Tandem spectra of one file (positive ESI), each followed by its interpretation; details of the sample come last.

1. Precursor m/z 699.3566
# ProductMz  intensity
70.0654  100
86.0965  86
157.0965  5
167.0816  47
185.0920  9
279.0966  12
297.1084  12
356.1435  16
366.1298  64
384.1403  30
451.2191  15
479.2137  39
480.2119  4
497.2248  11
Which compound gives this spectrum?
C31H51N6O12+; most likely C31H50N6O12 as [M+H]+. No structure assigned. (p = 0.98). Eluted at 198 s.
Peaks:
- 497.2248 C22H33N4O9+
- 366.1298 C16H20N3O7+
- 356.1435 C27H18N+
- 185.0920 C8H13N2O3+
- 167.0816 C8H11N2O2+
- 157.0965 C7H13N2O2+
- 86.0965 C5H12N+
- 70.0654 C4H8N+

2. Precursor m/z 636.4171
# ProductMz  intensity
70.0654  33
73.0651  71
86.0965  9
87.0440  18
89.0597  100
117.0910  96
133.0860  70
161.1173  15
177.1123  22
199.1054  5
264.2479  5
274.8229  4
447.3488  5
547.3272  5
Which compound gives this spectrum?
Ion formula C28H62NO14+; adduct and structure open. Class: Organooxygen compounds. (p = 0.91). Eluted at 211 s.
Peaks:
- 177.1123 C8H17O4+
- 161.1173 C8H17O3+
- 133.0860 C6H13O3+
- 117.0910 C6H13O2+
- 89.0597 C4H9O2+
- 87.0440 C4H7O2+
- 73.0651 C4H9O+

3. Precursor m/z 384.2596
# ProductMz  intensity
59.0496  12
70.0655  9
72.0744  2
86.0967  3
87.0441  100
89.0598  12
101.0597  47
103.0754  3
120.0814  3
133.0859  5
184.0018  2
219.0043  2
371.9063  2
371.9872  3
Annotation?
C17H38NO8+; most likely C17H34O8 as [M+NH4]+. No structure assigned. (p = 0.98). Eluted at 213 s.
Peaks:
- 133.0859 C6H13O3+
- 101.0597 C5H9O2+
- 89.0598 C4H9O2+
- 87.0441 C4H7O2+
- 59.0496 C3H7O+
Ranked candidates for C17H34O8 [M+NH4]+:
- CC(=O)OCCOCCOCCOCCOCCOCCOC(C)C (18%)
- other (82%)

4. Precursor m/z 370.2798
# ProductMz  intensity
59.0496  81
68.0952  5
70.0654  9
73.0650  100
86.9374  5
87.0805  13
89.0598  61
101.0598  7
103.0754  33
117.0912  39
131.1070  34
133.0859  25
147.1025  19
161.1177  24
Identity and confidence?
C17H40NO7+; most likely C17H36O7 as [M+NH4]+. No structure assigned. Class: Organooxygen compounds. (p = 0.99). Eluted at 221 s.
Peaks:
- 161.1177 C8H17O3+
- 147.1025 C7H15O3+
- 133.0859 C6H13O3+
- 131.1070 C7H15O2+
- 117.0912 C6H13O2+
- 103.0754 C5H11O2+
- 101.0598 C5H9O2+
- 89.0598 C4H9O2+
- 87.0805 C5H11O+
- 73.0650 C4H9O+
- 59.0496 C3H7O+
Ranked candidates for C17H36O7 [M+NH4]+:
- CCCOCCOCCOCCOCCOCCOCCOCC (13%)
- other (87%)

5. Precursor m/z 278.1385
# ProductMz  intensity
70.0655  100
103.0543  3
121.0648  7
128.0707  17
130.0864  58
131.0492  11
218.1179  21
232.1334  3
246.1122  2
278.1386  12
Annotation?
C15H20NO4+; most likely C15H19NO4 as [M+H]+. No structure assigned. Class: Carboxylic acids and derivatives. (p = 0.99). Eluted at 223 s.
Peaks:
- 278.1386 C15H20NO4+ (precursor)
- 218.1179 C13H16NO2+ (loss of C2H4O2)
- 131.0492 C9H7O+
- 130.0864 C6H12NO2+
- 128.0707 C6H10NO2+
- 121.0648 C8H9O+
- 70.0655 C4H8N+
Ranked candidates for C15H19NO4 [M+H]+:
- COC(=O)C1CCCN1C(=O)C(O)Cc1ccccc1 (in silico) (21%)
- other (79%)

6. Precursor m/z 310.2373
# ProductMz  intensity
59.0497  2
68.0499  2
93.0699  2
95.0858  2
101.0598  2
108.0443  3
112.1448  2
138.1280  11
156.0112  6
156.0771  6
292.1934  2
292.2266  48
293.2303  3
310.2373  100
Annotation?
Ion formula C18H32NO3+; adduct and structure open. (p = 0.99). Eluted at 226 s.
Peaks:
- 310.2373 C18H32NO3+ (precursor)
- 292.2266 C18H30NO2+ (loss of H2O)
- 138.1280 C9H16N+
- 108.0443 C6H6NO+
- 101.0598 C5H9O2+
- 95.0858 C7H11+

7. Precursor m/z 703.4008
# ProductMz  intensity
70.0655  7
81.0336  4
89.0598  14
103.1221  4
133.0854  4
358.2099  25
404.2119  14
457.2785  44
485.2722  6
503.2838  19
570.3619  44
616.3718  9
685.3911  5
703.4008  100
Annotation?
Ion formula C33H56N6NaO9+; adduct and structure open. Another ion of the same compound would help confirm this. (p = 0.95). Eluted at 250 s.
Peaks:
- 703.4008 C33H56N6NaO9+ (precursor)
- 685.3911 C33H54N6NaO8+ (loss of H2O)
- 616.3718 C32H50N5O7+ (loss of CH6NNaO2)
- 404.2119 C14H31N5NaO7+
- 103.1221 C5H15N2+
- 81.0336 C5H5O+
- 70.0655 C4H8N+

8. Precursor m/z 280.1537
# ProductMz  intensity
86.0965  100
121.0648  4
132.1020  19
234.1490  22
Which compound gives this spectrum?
Ion formula C15H22NO4+; adduct and structure open. Class: Carboxylic acids and derivatives. (p = 1.00). Eluted at 251 s.
Peaks:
- 234.1490 C14H20NO2+ (loss of CH2O2)
- 132.1020 C6H14NO2+
- 121.0648 C8H9O+
- 86.0965 C5H12N+

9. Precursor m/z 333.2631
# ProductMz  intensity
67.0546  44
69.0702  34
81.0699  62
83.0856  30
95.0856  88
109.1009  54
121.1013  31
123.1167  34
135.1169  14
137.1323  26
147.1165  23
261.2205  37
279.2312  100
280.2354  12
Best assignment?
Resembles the [M+H]+ spectrum of 13,14-dihydro Prostaglandin F1-alpha (CCCCCC(O)CCC1C(O)CC(O)C1CCCCCCC(=O)O, m/z 359.2792); the precursor differs by -C2H2. 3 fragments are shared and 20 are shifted. So [M+H]+ of C18H36O5. Most simply C2H2 fewer, position undetermined. The link is tentative. Eluted at 263 s.
Peaks:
- 279.2312 C18H31O2+ (loss of 3 H2O)
- 261.2205 C18H29O+ (loss of H8O4)
- 147.1165 C11H15+
- 137.1323 C10H17+
- 135.1169 C10H15+
- 123.1167 C9H15+
- 121.1013 C9H13+
- 109.1009 C8H13+
- 95.0856 C7H11+
- 83.0856 C6H11+
- 81.0699 C6H9+
- 69.0702 C5H9+
- 67.0546 C5H7+

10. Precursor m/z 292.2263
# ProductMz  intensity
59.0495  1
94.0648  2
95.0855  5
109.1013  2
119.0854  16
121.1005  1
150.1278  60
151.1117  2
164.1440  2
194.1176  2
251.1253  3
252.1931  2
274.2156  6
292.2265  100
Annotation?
Ion formula probably C18H30NO2+. (p = 0.73). Eluted at 267 s.
Peaks:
- 292.2265 C18H30NO2+ (precursor)
- 274.2156 C18H28NO+ (loss of H2O)
- 150.1278 C10H16N+
- 119.0854 C9H11+
- 95.0855 C7H11+
- 94.0648 C6H8N+

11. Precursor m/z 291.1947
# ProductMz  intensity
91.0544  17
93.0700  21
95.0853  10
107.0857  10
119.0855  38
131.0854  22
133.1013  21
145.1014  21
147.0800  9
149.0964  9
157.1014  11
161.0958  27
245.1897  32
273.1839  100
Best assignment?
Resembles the [M+H-H2O]+ spectrum of Prostaglandin A1 (CCCCCC(O)C=CC1C=CC(=O)C1CCCCCCC(=O)O, m/z 319.2268); the precursor differs by -C2H4. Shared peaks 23, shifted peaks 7. Ion formula C18H27O3+. The formula is firmer than the structure. Eluted at 271 s.
Peaks:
- 273.1839 C18H25O2+ (loss of H2O)
- 245.1897 C17H25O+ (loss of CH2O2)
- 161.0958 C11H13O+
- 157.1014 C12H13+
- 147.0800 C10H11O+
- 145.1014 C11H13+
- 133.1013 C10H13+
- 131.0854 C10H11+
- 119.0855 C9H11+
- 107.0857 C8H11+
- 95.0853 C7H11+
- 93.0700 C7H9+
- 91.0544 C7H7+

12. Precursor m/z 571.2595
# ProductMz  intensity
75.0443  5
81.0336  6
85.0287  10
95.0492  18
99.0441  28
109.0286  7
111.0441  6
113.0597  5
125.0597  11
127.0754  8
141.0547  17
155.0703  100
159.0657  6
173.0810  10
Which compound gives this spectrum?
Ion formula probably C24H43O15+. (p = 0.82). Eluted at 289 s.
Peaks:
- 173.0810 C8H13O4+
- 159.0657 C7H11O4+
- 155.0703 C8H11O3+
- 141.0547 C7H9O3+
- 127.0754 C7H11O2+
- 125.0597 C7H9O2+
- 113.0597 C6H9O2+
- 111.0441 C6H7O2+
- 109.0286 C6H5O2+
- 99.0441 C5H7O2+
- 95.0492 C6H7O+
- 85.0287 C4H5O2+
- 81.0336 C5H5O+
- 75.0443 C3H7O2+

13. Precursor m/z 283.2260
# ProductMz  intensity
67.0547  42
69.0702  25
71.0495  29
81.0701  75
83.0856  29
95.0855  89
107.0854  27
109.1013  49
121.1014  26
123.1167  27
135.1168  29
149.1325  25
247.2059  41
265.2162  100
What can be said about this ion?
Ion formula C17H31O3+; adduct and structure open. (p = 0.98). Eluted at 312 s.
Peaks:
- 265.2162 C17H29O2+ (loss of H2O)
- 247.2059 C17H27O+ (loss of 2 H2O)
- 149.1325 C11H17+
- 135.1168 C10H15+
- 123.1167 C9H15+
- 121.1014 C9H13+
- 109.1013 C8H13+
- 107.0854 C8H11+
- 95.0855 C7H11+
- 83.0856 C6H11+
- 81.0701 C6H9+
- 71.0495 C4H7O+
- 69.0702 C5H9+
- 67.0547 C5H7+

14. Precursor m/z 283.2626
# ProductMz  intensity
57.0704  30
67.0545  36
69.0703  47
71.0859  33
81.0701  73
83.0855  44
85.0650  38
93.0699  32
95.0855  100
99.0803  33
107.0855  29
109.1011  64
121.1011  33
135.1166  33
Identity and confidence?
C18H35O2+; most likely C18H34O2 as [M+H]+. No structure assigned. (p = 0.79). Eluted at 315 s.
Peaks:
- 135.1166 C10H15+
- 121.1011 C9H13+
- 109.1011 C8H13+
- 107.0855 C8H11+
- 99.0803 C6H11O+
- 95.0855 C7H11+
- 93.0699 C7H9+
- 85.0650 C5H9O+
- 83.0855 C6H11+
- 81.0701 C6H9+
- 71.0859 C5H11+
- 69.0703 C5H9+
- 67.0545 C5H7+
- 57.0704 C4H9+

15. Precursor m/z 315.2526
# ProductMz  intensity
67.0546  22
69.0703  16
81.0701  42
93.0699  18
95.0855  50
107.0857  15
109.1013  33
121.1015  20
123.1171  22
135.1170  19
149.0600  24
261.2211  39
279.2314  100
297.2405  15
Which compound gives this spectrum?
C18H35O4+; most likely C18H34O4 as [M+H]+. No structure assigned. (p = 0.80). Eluted at 319 s.
Peaks:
- 279.2314 C18H31O2+ (loss of 2 H2O)
- 261.2211 C18H29O+ (loss of 3 H2O)
- 135.1170 C10H15+
- 123.1171 C9H15+
- 121.1015 C9H13+
- 109.1013 C8H13+
- 107.0857 C8H11+
- 95.0855 C7H11+
- 93.0699 C7H9+
- 81.0701 C6H9+
- 69.0703 C5H9+
- 67.0546 C5H7+
Ranked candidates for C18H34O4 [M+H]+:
- 18-hydroxy-(9,10)-epoxy-octadecanoate, O=C(O)CCCCCCCC1OC1CCCCCCCCO (10%)
- other (90%)

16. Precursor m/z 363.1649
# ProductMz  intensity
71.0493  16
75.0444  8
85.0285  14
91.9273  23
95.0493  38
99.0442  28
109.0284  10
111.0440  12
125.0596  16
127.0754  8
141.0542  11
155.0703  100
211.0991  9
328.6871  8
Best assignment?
Ion formula C16H27O9+; adduct and structure open. (p = 0.98). Eluted at 327 s.
Peaks:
- 155.0703 C8H11O3+
- 141.0542 C7H9O3+
- 127.0754 C7H11O2+
- 125.0596 C7H9O2+
- 111.0440 C6H7O2+
- 109.0284 C6H5O2+
- 99.0442 C5H7O2+
- 95.0493 C6H7O+
- 85.0285 C4H5O2+
- 75.0444 C3H7O2+
- 71.0493 C4H7O+

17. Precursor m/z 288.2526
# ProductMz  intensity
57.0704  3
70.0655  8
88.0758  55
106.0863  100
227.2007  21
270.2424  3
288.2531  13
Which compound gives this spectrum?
Lauryl diethanolamide, C16H33NO3, [M+H]+, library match (level 2). SMILES CCCCCCCCCCCC(=O)N(CCO)CCO The spectrum does not place double bonds or branches. (Lipids and lipid-like molecules > Fatty Acyls). Eluted at 332 s.
Peaks:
- 288.2531 C16H34NO3+ (precursor)
- 270.2424 C16H32NO2+ (loss of H2O)
- 227.2007 C14H27O2+ (loss of C2H7NO)
- 106.0863 C4H12NO2+
- 88.0758 C4H10NO+
- 70.0655 C4H8N+
- 57.0704 C4H9+

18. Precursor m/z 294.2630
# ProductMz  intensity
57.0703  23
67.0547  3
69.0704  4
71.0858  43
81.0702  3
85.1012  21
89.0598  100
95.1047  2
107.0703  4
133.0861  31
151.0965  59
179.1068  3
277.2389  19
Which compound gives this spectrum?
C15H36NO4+; most likely C15H32O4 as [M+NH4]+. No structure assigned. Class: Organooxygen compounds. (p = 0.97). Eluted at 346 s.
Peaks:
- 151.0965 C6H15O4+
- 107.0703 C4H11O3+
- 85.1012 C6H13+
- 71.0858 C5H11+
- 57.0703 C4H9+
Ranked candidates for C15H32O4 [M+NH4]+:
- 2-[2-(2-nonoxyethoxy)ethoxy]ethanol, CCCCCCCCCOCCOCCOCCO (49%)
- 2-[2-[2-(7-methyloctoxy)ethoxy]ethoxy]ethanol, CC(C)CCCCCCOCCOCCOCCO (4%)
- 2-[2-[2-(6-methyloctoxy)ethoxy]ethoxy]ethanol, CCC(C)CCCCCOCCOCCOCCO (4%)
- other (43%)

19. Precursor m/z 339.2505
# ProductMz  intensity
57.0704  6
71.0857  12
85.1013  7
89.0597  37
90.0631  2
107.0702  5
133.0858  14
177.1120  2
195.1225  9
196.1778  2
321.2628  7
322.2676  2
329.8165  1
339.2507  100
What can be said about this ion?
C18H36NaO4+; most likely C18H36O4 as [M+Na]+. No structure assigned. (p = 0.97). Eluted at 347 s.
Peaks:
- 339.2507 C18H36NaO4+ (precursor)
- 107.0702 C4H11O3+
- 85.1013 C6H13+
- 71.0857 C5H11+
- 57.0704 C4H9+

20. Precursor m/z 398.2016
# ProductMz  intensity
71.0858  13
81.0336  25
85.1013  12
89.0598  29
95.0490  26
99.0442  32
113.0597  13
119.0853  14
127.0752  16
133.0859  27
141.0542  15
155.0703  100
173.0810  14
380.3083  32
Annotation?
Ion formula C16H32NO10+; adduct and structure open. Another ion of the same compound would help confirm this. (p = 0.90). Eluted at 349 s.
Peaks:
- 173.0810 C8H13O4+
- 155.0703 C8H11O3+
- 141.0542 C7H9O3+
- 133.0859 C6H13O3+
- 127.0752 C7H11O2+
- 119.0853 C9H11+
- 113.0597 C6H9O2+
- 99.0442 C5H7O2+
- 95.0490 C6H7O+
- 89.0598 C4H9O2+
- 85.1013 C6H13+
- 81.0336 C5H5O+
- 71.0858 C5H11+

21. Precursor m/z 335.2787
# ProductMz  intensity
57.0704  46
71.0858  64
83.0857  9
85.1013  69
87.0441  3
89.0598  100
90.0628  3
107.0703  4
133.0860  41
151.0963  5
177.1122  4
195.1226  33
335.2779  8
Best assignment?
Ion formula C18H39O5+; adduct and structure open. Class: Organooxygen compounds. (p = 1.00). Eluted at 350 s.
Peaks:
- 335.2779 C18H39O5+ (precursor)
- 195.1226 C8H19O5+
- 151.0963 C6H15O4+
- 85.1013 C6H13+
- 83.0857 C6H11+
- 71.0858 C5H11+
- 57.0704 C4H9+

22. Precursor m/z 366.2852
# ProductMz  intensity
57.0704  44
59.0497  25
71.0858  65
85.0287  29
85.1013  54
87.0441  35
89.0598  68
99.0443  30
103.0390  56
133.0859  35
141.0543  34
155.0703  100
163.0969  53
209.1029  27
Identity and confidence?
C18H40NO6+; most likely C18H36O6 as [M+NH4]+. No structure assigned. (p = 0.83). Eluted at 360 s.
Peaks:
- 209.1029 C8H17O6+
- 163.0969 C7H15O4+
- 155.0703 C8H11O3+
- 141.0543 C7H9O3+
- 133.0859 C6H13O3+
- 103.0390 C4H7O3+
- 99.0443 C5H7O2+
- 89.0598 C4H9O2+
- 87.0441 C4H7O2+
- 85.1013 C6H13+
- 85.0287 C4H5O2+
- 71.0858 C5H11+
- 59.0497 C3H7O+
- 57.0704 C4H9+

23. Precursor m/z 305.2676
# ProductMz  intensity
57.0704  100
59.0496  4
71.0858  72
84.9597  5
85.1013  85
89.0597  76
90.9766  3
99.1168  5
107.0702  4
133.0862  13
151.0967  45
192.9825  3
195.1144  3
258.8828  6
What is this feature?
Ion formula C17H37O4+; adduct and structure open. Class: Organooxygen compounds. (p = 1.00). Eluted at 370 s.
Peaks:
- 151.0967 C6H15O4+
- 99.1168 C7H15+
- 85.1013 C6H13+
- 71.0858 C5H11+
- 59.0496 C3H7O+
- 57.0704 C4H9+

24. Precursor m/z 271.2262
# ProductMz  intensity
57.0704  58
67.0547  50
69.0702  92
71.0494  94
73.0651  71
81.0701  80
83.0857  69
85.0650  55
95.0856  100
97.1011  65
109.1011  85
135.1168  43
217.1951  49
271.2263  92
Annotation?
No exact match. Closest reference: FA 18:2;O ([M+H]+ 297.2424), shifted by -26.0157 (-C2H2). 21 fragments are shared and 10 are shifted. Likely C16H30O3, observed as [M+H]+. The link is tentative. Eluted at 375 s.
Peaks:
- 271.2263 C16H31O3+ (precursor)
- 217.1951 C16H25+ (loss of 3 H2O)
- 135.1168 C10H15+
- 109.1011 C8H13+
- 97.1011 C7H13+
- 95.0856 C7H11+
- 85.0650 C5H9O+
- 83.0857 C6H11+
- 81.0701 C6H9+
- 73.0651 C4H9O+
- 71.0494 C4H7O+
- 69.0702 C5H9+
- 67.0547 C5H7+
- 57.0704 C4H9+

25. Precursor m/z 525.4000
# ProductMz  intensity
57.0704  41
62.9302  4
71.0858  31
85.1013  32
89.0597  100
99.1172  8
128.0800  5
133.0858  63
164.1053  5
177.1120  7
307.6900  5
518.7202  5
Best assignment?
C27H57O9+; most likely C27H56O9 as [M+H]+. No structure assigned. Class: Organooxygen compounds. (p = 0.96). Eluted at 376 s.
Peaks:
- 177.1120 C8H17O4+
- 133.0858 C6H13O3+
- 99.1172 C7H15+
- 89.0597 C4H9O2+
- 85.1013 C6H13+
- 71.0858 C5H11+
- 57.0704 C4H9+
Ranked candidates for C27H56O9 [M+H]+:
- CCCCCCCCCCCOCCOCCOCCOCCOCCOCCOCCOCCO (30%)
- other (70%)

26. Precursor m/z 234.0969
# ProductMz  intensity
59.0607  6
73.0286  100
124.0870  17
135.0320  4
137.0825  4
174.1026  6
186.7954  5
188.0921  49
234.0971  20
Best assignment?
Ion formula C9H16NO6+; adduct and structure open. Class: Carboxylic acids and derivatives. (p = 0.99). Eluted at 704 s.
Peaks:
- 234.0971 C9H16NO6+ (precursor)
- 188.0921 C8H14NO4+ (loss of CH2O2)
- 73.0286 C3H5O2+
Ranked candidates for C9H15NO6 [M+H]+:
- 2-[bis(2-formyloxyethyl)amino]ethyl formate, O=COCCN(CCOC=O)CCOC=O (42%)
- 3-[bis(2-formyloxyethyl)amino]propanoic acid, O=COCCN(CCOC=O)CCC(=O)O (5%)
- 3-[bis(2-carboxyethyl)amino]propanoic acid, O=C(O)CCN(CCC(=O)O)CCC(=O)O (4%)
- other (49%)

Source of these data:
Species: Homo sapiens
Instrument: Q Exactive
Sample metadata: extract: 80% methanol; time: 19:00 h; material: saliva
Study: SEED - Saliva Dataset
Keywords: saliva, human, SEED
